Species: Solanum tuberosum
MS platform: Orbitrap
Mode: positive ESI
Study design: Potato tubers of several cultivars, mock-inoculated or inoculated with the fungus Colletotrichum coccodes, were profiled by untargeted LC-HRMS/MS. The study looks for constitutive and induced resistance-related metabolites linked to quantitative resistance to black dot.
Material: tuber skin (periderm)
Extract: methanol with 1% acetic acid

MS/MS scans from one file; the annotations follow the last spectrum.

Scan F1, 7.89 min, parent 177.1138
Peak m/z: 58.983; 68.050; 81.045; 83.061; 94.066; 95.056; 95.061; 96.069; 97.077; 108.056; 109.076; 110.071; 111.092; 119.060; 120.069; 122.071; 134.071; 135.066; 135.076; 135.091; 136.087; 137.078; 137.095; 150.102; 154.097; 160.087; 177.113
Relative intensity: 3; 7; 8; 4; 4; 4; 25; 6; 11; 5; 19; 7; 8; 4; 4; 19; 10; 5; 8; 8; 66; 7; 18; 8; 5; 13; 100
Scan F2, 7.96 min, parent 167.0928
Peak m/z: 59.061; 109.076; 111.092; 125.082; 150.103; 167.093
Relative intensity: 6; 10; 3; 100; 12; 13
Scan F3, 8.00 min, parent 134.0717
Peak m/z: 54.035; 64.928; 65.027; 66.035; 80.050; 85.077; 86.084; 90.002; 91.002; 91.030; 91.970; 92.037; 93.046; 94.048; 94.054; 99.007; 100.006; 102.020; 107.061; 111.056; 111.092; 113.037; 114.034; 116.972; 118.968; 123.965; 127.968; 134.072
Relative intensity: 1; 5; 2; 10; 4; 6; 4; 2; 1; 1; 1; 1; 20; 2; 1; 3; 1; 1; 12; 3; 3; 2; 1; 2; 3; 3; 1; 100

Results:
F1 (177.1138): Ion formula C9H13N4+; adduct and structure open.
Peaks:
  68.050 C4H6N+
  81.045 C4H5N2+
  83.061 C4H7N2+
  94.066 C6H8N+
  95.061 C5H7N2+
  97.077 C5H9N2+
  108.056 C5H6N3+
  109.076 C6H9N2+
  110.071 C5H8N3+
  111.092 C6H11N2+
  119.060 C7H7N2+
  122.071 C6H8N3+
  134.071 C7H8N3+
  135.066 C6H7N4+
  135.091 C8H11N2+
  136.087 C7H10N3+
  137.095 C7H11N3+•
  150.102 C8H12N3+
  160.087 C9H10N3+
  177.113 C9H13N4+ (precursor)
F2 (167.0928): C7H11N4O+; most likely C7H10N4O as [M+H]+. No structure assigned.
Peaks:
  59.061 C2H7N2+
  109.076 C6H9N2+
  125.082 C5H9N4+
  167.093 C7H11N4O+ (precursor)
Chance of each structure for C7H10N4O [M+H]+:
  CC(=O)Nc1nc(C)nc(C)n1 (in silico) (0.06)
  CC(=O)Nc1nnc(C)c(C)n1 (in silico) (0.05)
  N-[6-(methylamino)pyrimidin-4-yl]acetamide, CNc1cc(NC(C)=O)ncn1 (0.04)
  none of these (0.85)
F3 (134.0717): Ion formula C7H8N3+; adduct and structure open. Estimated probability 0.96.
Peaks:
  54.035 C3H4N+
  66.035 C4H4N+
  80.050 C5H6N+
  91.030 C5H3N2+
  93.046 C5H5N2+
  107.061 C6H7N2+
  134.072 C7H8N3+ (precursor)
